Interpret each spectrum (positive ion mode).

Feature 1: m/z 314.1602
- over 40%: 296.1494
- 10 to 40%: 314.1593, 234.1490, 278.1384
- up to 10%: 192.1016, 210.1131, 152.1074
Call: C15H24NO6+; most likely C15H23NO6 as [M+H]+. No structure assigned. tR 1.7 min.
Assigned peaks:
- m/z 152.1074 C9H14NO+
- m/z 192.1016 C11H14NO2+
- m/z 210.1131 C11H16NO3+
- m/z 234.1490 C14H20NO2+ (CH4O4 lost)
- m/z 278.1384 C15H20NO4+ (2 H2O lost)
- m/z 296.1494 C15H22NO5+ (H2O lost)
- m/z 314.1593 precursor

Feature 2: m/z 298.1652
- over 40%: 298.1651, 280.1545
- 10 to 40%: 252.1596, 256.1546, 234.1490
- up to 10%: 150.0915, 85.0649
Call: C15H24NO5+; most likely C15H23NO5 as [M+H]+. No structure assigned. tR 1.9 min.
Assigned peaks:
- m/z 85.0649 C5H9O+
- m/z 150.0915 C9H12NO+
- m/z 234.1490 C14H20NO2+ (CH2O2 + H2O lost)
- m/z 252.1596 C14H22NO3+ (CH2O2 lost)
- m/z 256.1546 C13H22NO4+ (C2H2O lost)
- m/z 280.1545 C15H22NO4+ (H2O lost)
- m/z 298.1651 precursor

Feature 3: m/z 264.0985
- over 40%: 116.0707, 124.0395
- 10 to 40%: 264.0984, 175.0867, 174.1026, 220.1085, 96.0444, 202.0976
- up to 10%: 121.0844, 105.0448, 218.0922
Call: C12H14N3O4+; most likely C12H13N3O4 as [M+H]+. No structure assigned. Class: Carboxylic acids and derivatives. tR 1.8 min.
Structure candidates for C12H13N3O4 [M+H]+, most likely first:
- O=C(NC(=O)N1CCCC1C(=O)O)c1ccccn1 (in silico) 0.11
- not listed 0.89
Assigned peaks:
- m/z 96.0444 C5H6NO+
- m/z 105.0448 C6H5N2+
- m/z 116.0707 C5H10NO2+
- m/z 124.0395 C6H6NO2+
- m/z 174.1026 C10H12N3+ (C2H2O4 lost)
- m/z 175.0867 C10H11N2O+ (C2H3NO3 lost)
- m/z 202.0976 C11H12N3O+ (CH2O3 lost)
- m/z 218.0922 C11H12N3O2+ (CH2O2 lost)
- m/z 220.1085 C11H14N3O2+ (CO2 lost)
- m/z 264.0984 precursor

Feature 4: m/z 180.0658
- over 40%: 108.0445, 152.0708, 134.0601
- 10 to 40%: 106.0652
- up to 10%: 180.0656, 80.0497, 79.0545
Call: The ion is C9H10NO3+. tR 1.5 min.
Structure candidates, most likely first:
- 2-[2-formyl-5-(hydroxymethyl)pyrrol-1-yl]propanoic acid, CC(C(=O)O)n1c(C=O)ccc1CO as [M+H-H2O]+ (in silico) 0.17
- CC1C(=O)OCc2ccc(C=O)n21 as [M+H]+ 0.04
- not listed 0.79
Assigned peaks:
- m/z 79.0545 C6H7+
- m/z 80.0497 C5H6N+
- m/z 106.0652 C7H8N+ (C2H2O3 lost)
- m/z 108.0445 C6H6NO+ (C3H4O2 lost)
- m/z 134.0601 C8H8NO+ (CH2O2 lost)
- m/z 152.0708 C8H10NO2+ (CO lost)
- m/z 180.0656 precursor

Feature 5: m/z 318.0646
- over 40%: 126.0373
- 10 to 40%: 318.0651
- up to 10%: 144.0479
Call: Level 4: C12H15NO7S | [M+H]+. tR 1.6 min.
Assigned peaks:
- m/z 126.0373 C6H8NS+
- m/z 144.0479 C6H10NOS+
- m/z 318.0651 precursor

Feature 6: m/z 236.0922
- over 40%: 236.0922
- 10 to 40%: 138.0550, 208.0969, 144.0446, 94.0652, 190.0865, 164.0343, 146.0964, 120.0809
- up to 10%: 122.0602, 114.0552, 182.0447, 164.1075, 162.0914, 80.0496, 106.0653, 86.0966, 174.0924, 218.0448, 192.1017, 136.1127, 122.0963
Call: Tentative composition C12H14NO4+. tR 1.8 min.
Assigned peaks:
- m/z 80.0496 C5H6N+
- m/z 94.0652 C6H8N+
- m/z 106.0653 C7H8N+
- m/z 114.0552 C5H8NO2+
- m/z 120.0809 C8H10N+
- m/z 122.0602 C7H8NO+
- m/z 122.0963 C8H12N+
- m/z 136.1127 C9H14N+ (C3O4 lost)
- m/z 138.0550 C7H8NO2+ (C5H6O2 lost)
- m/z 144.0446 C9H6NO+ (C3H8O3 lost)
- m/z 146.0964 C10H12N+ (C2H2O4 lost)
- m/z 162.0914 C10H12NO+ (C2H2O3 lost)
- m/z 164.0343 C8H6NO3+ (C4H8O lost)
- m/z 164.1075 C10H14NO+ (C2O3 lost)
- m/z 174.0924 C11H12NO+ (CH2O3 lost)
- m/z 182.0447 C8H8NO4+ (C4H6 lost)
- m/z 190.0865 C11H12NO2+ (CH2O2 lost)
- m/z 192.1017 C11H14NO2+ (CO2 lost)
- m/z 208.0969 C11H14NO3+ (CO lost)
- m/z 236.0922 precursor

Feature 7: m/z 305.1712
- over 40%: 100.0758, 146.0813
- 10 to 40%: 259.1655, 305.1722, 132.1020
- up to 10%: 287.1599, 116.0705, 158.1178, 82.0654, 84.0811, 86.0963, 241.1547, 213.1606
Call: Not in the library, but it fragments like a known compound (CC(NC(C(=O)O)C(C)O)C(=O)O) offset by +113.0841 = +C6H11NO. 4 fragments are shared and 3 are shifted. So [M+H]+ of C13H24N2O6. The scaffold is a hypothesis. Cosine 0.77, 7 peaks. tR 1.2 min.
Assigned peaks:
- m/z 82.0654 C5H8N+
- m/z 84.0811 C5H10N+
- m/z 100.0758 C5H10NO+
- m/z 146.0813 C6H12NO3+
- m/z 213.1606 C11H21N2O2+ (C2H4O4 lost)
- m/z 241.1547 C12H21N2O3+ (CH2O2 + H2O lost)
- m/z 259.1655 C12H23N2O4+ (CH2O2 lost)
- m/z 287.1599 C13H23N2O5+ (H2O lost)
- m/z 305.1722 precursor

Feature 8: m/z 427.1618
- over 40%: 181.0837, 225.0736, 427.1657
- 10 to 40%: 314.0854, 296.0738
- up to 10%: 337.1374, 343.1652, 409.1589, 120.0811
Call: Unknown. tR 1.6 min.

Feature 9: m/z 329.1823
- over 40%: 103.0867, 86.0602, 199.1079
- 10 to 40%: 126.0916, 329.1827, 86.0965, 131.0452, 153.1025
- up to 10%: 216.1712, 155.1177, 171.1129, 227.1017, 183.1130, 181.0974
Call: C14H25N4O5+; most likely C14H24N4O5 as [M+H]+. No structure assigned. Class: Carboxylic acids and derivatives. tR 1.4 min.
Assigned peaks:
- m/z 86.0602 C4H8NO+
- m/z 86.0965 C5H12N+
- m/z 103.0867 C4H11N2O+
- m/z 126.0916 C7H12NO+
- m/z 131.0452 C4H7N2O3+
- m/z 153.1025 C8H13N2O+
- m/z 155.1177 C8H15N2O+
- m/z 171.1129 C8H15N2O2+
- m/z 181.0974 C9H13N2O2+
- m/z 183.1130 C9H15N2O2+
- m/z 199.1079 C9H15N2O3+
- m/z 216.1712 C10H22N3O2+
- m/z 329.1827 precursor

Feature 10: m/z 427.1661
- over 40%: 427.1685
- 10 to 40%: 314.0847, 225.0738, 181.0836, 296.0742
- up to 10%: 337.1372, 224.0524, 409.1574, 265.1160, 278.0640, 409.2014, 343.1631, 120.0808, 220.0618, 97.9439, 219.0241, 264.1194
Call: Not annotated. tR 1.5 min.

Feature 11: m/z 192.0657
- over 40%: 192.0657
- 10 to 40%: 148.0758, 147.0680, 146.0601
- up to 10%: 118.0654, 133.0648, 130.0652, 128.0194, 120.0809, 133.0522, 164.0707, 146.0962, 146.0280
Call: C10H10NO3+; most likely C10H9NO3 as [M+H]+. No structure assigned. tR 1.0 min.
Assigned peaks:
- m/z 118.0654 C8H8N+ (C2H2O3 lost)
- m/z 120.0809 C8H10N+ (C2O3 lost)
- m/z 130.0652 C9H8N+ (CH2O3 lost)
- m/z 133.0648 C9H9O+ (CHNO2 lost)
- m/z 146.0601 C9H8NO+ (CH2O2 lost)
- m/z 147.0680 C9H9NO+•
- m/z 148.0758 C9H10NO+ (CO2 lost)
- m/z 164.0707 C9H10NO2+ (CO lost)
- m/z 192.0657 precursor

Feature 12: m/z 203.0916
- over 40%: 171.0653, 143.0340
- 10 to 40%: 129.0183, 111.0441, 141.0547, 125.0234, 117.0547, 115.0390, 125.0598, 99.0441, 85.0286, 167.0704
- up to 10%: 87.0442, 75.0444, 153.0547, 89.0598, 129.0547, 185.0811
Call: The ion is C9H15O5+. tR 1.6 min.
Assigned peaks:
- m/z 75.0444 C3H7O2+
- m/z 85.0286 C4H5O2+
- m/z 87.0442 C4H7O2+
- m/z 89.0598 C4H9O2+
- m/z 99.0441 C5H7O2+
- m/z 111.0441 C6H7O2+ (C3H8O3 lost)
- m/z 115.0390 C5H7O3+ (C4H8O2 lost)
- m/z 117.0547 C5H9O3+ (C4H6O2 lost)
- m/z 125.0234 C6H5O3+ (C3H10O2 lost)
- m/z 125.0598 C7H9O2+ (C2H6O3 lost)
- m/z 129.0183 C5H5O4+ (C4H10O lost)
- m/z 129.0547 C6H9O3+ (C3H6O2 lost)
- m/z 141.0547 C7H9O3+ (C2H6O2 lost)
- m/z 143.0340 C6H7O4+ (C3H8O lost)
- m/z 153.0547 C8H9O3+ (CH6O2 lost)
- m/z 167.0704 C9H11O3+ (2 H2O lost)
- m/z 171.0653 C8H11O4+ (CH4O lost)
- m/z 185.0811 C9H13O4+ (H2O lost)

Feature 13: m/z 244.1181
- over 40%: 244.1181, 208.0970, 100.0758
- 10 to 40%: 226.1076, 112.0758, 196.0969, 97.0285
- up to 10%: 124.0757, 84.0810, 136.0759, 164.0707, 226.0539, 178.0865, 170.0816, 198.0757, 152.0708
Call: The ion is C11H18NO5+. Class: Organooxygen compounds. tR 0.6 min.
Assigned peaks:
- m/z 84.0810 C5H10N+
- m/z 97.0285 C5H5O2+
- m/z 100.0758 C5H10NO+
- m/z 112.0758 C6H10NO+
- m/z 124.0757 C7H10NO+
- m/z 136.0759 C8H10NO+
- m/z 152.0708 C8H10NO2+ (C3H8O3 lost)
- m/z 164.0707 C9H10NO2+ (C2H8O3 lost)
- m/z 170.0816 C8H12NO3+ (C3H6O2 lost)
- m/z 178.0865 C10H12NO2+ (CH6O3 lost)
- m/z 196.0969 C10H14NO3+ (CH4O2 lost)
- m/z 198.0757 C9H12NO4+ (C2H6O lost)
- m/z 208.0970 C11H14NO3+ (2 H2O lost)
- m/z 226.1076 C11H16NO4+ (H2O lost)
- m/z 244.1181 precursor

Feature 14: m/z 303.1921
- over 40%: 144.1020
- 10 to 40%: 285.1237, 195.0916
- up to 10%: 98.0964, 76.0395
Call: C14H27N2O5+; most likely C14H26N2O5 as [M+H]+. No structure assigned. Class: Carboxylic acids and derivatives. tR 1.8 min.
Assigned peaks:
- m/z 76.0395 C2H6NO2+
- m/z 98.0964 C6H12N+
- m/z 144.1020 C7H14NO2+

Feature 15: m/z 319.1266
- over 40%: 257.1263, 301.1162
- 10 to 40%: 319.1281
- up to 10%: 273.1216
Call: C14H20N2NaO5+; most likely C14H20N2O5 as [M+Na]+. No structure assigned. tR 1.7 min.
Assigned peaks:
- m/z 257.1263 C13H18N2NaO2+ (CH2O3 lost)
- m/z 273.1216 C13H18N2NaO3+ (CH2O2 lost)
- m/z 301.1162 C14H18N2NaO4+ (H2O lost)
- m/z 319.1281 precursor

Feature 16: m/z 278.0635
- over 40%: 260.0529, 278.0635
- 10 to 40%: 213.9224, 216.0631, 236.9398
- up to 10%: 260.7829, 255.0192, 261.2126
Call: C11H13NNaO6+; most likely C11H13NO6 as [M+Na]+. No structure assigned. tR 1.0 min.
Assigned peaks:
- m/z 216.0631 C10H11NNaO3+ (CH2O3 lost)
- m/z 260.0529 C11H11NNaO5+ (H2O lost)
- m/z 278.0635 precursor

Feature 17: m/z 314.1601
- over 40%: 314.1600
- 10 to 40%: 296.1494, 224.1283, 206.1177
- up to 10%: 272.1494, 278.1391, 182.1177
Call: C15H24NO6+; most likely C15H23NO6 as [M+H]+. No structure assigned. tR 0.6 min.
Assigned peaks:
- m/z 182.1177 C10H16NO2+
- m/z 206.1177 C12H16NO2+
- m/z 224.1283 C12H18NO3+ (C3H6O3 lost)
- m/z 272.1494 C13H22NO5+ (C2H2O lost)
- m/z 278.1391 C15H20NO4+ (2 H2O lost)
- m/z 296.1494 C15H22NO5+ (H2O lost)
- m/z 314.1600 precursor

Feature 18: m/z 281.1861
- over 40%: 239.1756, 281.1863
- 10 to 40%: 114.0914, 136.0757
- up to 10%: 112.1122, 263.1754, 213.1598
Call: C15H25N2O3+; most likely C15H24N2O3 as [M+H]+. No structure assigned. tR 1.8 min.
Structure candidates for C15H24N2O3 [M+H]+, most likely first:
- CCCC12CN(C(C)=O)CC(C)(CN(C(C)=O)C1)C2=O 0.07
- CC(=O)N1CC2(C)CN(C(C)=O)CC(C(C)C)(C1)C2=O 0.05
- not listed 0.88
Assigned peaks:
- m/z 112.1122 C7H14N+
- m/z 114.0914 C6H12NO+
- m/z 136.0757 C8H10NO+
- m/z 213.1598 C11H21N2O2+ (C4H4O lost)
- m/z 239.1756 C13H23N2O2+ (C2H2O lost)
- m/z 263.1754 C15H23N2O2+ (H2O lost)
- m/z 281.1863 precursor

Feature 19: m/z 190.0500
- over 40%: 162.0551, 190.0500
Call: C10H8NO3+; most likely C10H7NO3 as [M+H]+. No structure assigned. Class: Quinolines and derivatives. tR 1.4 min.
Structure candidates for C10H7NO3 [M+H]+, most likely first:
- Kynurenic acid, O=C(O)c1cc(=O)c2ccccc2[nH]1 0.30
- 8-hydroxy-2-quinolinecarboxylic acid, O=C(O)c1ccc2cccc(O)c2n1 0.06
- not listed 0.64
Assigned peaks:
- m/z 162.0551 C9H8NO2+ (CO lost)
- m/z 190.0500 precursor

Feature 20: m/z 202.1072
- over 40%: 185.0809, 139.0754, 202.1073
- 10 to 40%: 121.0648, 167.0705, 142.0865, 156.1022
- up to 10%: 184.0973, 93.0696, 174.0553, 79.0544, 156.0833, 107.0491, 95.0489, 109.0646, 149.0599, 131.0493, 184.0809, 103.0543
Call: The ion is C9H16NO4+. tR 0.8 min.
Assigned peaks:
- m/z 79.0544 C6H7+
- m/z 93.0696 C7H9+
- m/z 95.0489 C6H7O+
- m/z 103.0543 C8H7+ (CH9NO4 lost)
- m/z 107.0491 C7H7O+ (C2H9NO3 lost)
- m/z 109.0646 C7H9O+ (C2H7NO3 lost)
- m/z 121.0648 C8H9O+ (CH7NO3 lost)
- m/z 131.0493 C9H7O+ (H9NO3 lost)
- m/z 139.0754 C8H11O2+ (CH5NO2 lost)
- m/z 149.0599 C9H9O2+ (2 H2O + NH3 lost)
- m/z 156.1022 C8H14NO2+ (CH2O2 lost)
- m/z 167.0705 C9H11O3+ (H2O + NH3 lost)
- m/z 184.0973 C9H14NO3+ (H2O lost)
- m/z 185.0809 C9H13O4+ (NH3 lost)
- m/z 202.1073 precursor

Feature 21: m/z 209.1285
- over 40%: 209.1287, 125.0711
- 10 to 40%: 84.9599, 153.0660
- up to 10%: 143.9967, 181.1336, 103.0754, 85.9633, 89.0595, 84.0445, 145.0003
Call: The ion is C11H17N2O2+. tR 1.3 min.
Assigned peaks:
- m/z 84.0445 C4H6NO+
- m/z 103.0754 C5H11O2+
- m/z 125.0711 C6H9N2O+ (C5H8O lost)
- m/z 153.0660 C7H9N2O2+ (C4H8 lost)
- m/z 181.1336 C10H17N2O+ (CO lost)
- m/z 209.1287 precursor

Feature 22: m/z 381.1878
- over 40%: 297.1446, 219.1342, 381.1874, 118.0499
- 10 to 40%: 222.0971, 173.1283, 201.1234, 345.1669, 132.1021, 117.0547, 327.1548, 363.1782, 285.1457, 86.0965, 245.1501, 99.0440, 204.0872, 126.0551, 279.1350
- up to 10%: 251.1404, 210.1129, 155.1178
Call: C15H29N2O9+; most likely C15H28N2O9 as [M+H]+. No structure assigned. tR 0.6 min.
Structure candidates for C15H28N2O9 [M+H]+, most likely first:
- CC(C)CC(NC(=O)C(CO)NCC(=O)C(O)C(O)C(O)CO)C(=O)O (in silico) 0.10
- not listed 0.90
Assigned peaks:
- m/z 86.0965 C5H12N+
- m/z 99.0440 C5H7O2+
- m/z 117.0547 C5H9O3+
- m/z 118.0499 C4H8NO3+
- m/z 126.0551 C6H8NO2+
- m/z 132.1021 C6H14NO2+
- m/z 155.1178 C8H15N2O+
- m/z 173.1283 C8H17N2O2+
- m/z 201.1234 C9H17N2O3+
- m/z 204.0872 C8H14NO5+
- m/z 219.1342 C9H19N2O4+
- m/z 222.0971 C8H16NO6+
- m/z 245.1501 C11H21N2O4+
- m/z 251.1404 C13H19N2O3+
- m/z 279.1350 C14H19N2O4+
- m/z 285.1457 C13H21N2O5+ (C2H8O4 lost)
- m/z 297.1446 C14H21N2O5+ (CH8O4 lost)
- m/z 327.1548 C15H23N2O6+ (3 H2O lost)
- m/z 345.1669 C15H25N2O7+ (2 H2O lost)
- m/z 363.1782 C15H27N2O8+ (H2O lost)
- m/z 381.1874 precursor

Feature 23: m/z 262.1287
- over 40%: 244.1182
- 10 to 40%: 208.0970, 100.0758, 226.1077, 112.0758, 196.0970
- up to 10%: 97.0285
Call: C11H20NO6+; most likely C11H19NO6 as [M+H]+. No structure assigned. Class: Organooxygen compounds. tR 0.6 min.
Structure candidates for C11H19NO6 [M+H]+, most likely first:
- O=C1CCCCN1CC1(O)OC(CO)C(O)C1O (in silico) 0.12
- CC1CCC(=O)N1CC1(O)OCC(O)C(O)C1O 0.07
- O=C1CCCCN1CC1(O)OCC(O)C(O)C1O (in silico) 0.05
- O=C1CCCCN1C1OC(CO)C(O)C(O)C1O 0.05
- not listed 0.71
Assigned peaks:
- m/z 97.0285 C5H5O2+
- m/z 100.0758 C5H10NO+
- m/z 112.0758 C6H10NO+
- m/z 196.0970 C10H14NO3+ (CH6O3 lost)
- m/z 208.0970 C11H14NO3+ (3 H2O lost)
- m/z 226.1077 C11H16NO4+ (2 H2O lost)
- m/z 244.1182 C11H18NO5+ (H2O lost)

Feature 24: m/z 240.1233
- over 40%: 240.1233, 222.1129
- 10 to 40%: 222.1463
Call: C12H18NO4+; most likely C12H17NO4 as [M+H]+. No structure assigned. Class: Carboxylic acids and derivatives. tR 1.7 min.
Structure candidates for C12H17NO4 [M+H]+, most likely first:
- CC(NC(Cc1ccccc1)C(=O)O)C(O)O 0.05
- 3-(4-hydroxyphenyl)-2-(2-hydroxypropylamino)propanoic acid, CC(O)CNC(Cc1ccc(O)cc1)C(=O)O 0.05
- not listed 0.90
Assigned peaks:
- m/z 222.1129 C12H16NO3+ (H2O lost)
- m/z 240.1233 precursor

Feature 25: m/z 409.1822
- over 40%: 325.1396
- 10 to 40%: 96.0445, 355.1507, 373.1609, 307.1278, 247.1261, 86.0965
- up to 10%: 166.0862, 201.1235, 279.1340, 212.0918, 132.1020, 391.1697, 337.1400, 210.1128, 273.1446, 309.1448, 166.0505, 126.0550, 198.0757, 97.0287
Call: C16H29N2O10+; most likely C16H28N2O10 as [M+H]+. No structure assigned. Class: Carboxylic acids and derivatives. tR 0.8 min.
Structure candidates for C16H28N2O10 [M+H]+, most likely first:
- N-(1-deoxyfructos-1-yl)-isoleucyl-aspartate, CCC(C)C(NCC1(O)OCC(O)C(O)C1O)C(=O)NC(CC(=O)O)C(=O)O 0.11
- CC(C)CC(NC(=O)C(CC(=O)O)NCC(=O)C(O)C(O)C(O)CO)C(=O)O (in silico) 0.07
- not listed 0.82
Assigned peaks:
- m/z 86.0965 C5H12N+
- m/z 96.0445 C5H6NO+
- m/z 97.0287 C5H5O2+
- m/z 126.0550 C6H8NO2+
- m/z 132.1020 C6H14NO2+
- m/z 166.0505 C8H8NO3+
- m/z 166.0862 C9H12NO2+
- m/z 198.0757 C9H12NO4+
- m/z 201.1235 C9H17N2O3+
- m/z 210.1128 C11H16NO3+
- m/z 212.0918 C10H14NO4+
- m/z 273.1446 C12H21N2O5+
- m/z 279.1340 C14H19N2O4+
- m/z 309.1448 C15H21N2O5+
- m/z 325.1396 C15H21N2O6+ (CH8O4 lost)
- m/z 337.1400 C16H21N2O6+ (H8O4 lost)
- m/z 355.1507 C16H23N2O7+ (3 H2O lost)
- m/z 373.1609 C16H25N2O8+ (2 H2O lost)

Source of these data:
Sample origin: Bacillus subtilis
MS platform: Q Exactive
Study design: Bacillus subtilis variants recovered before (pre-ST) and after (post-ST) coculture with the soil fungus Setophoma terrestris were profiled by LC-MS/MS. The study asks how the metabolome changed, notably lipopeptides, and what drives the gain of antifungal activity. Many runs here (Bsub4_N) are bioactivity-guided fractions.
Data set: Bacillus-Fungus interaction IV
Accession: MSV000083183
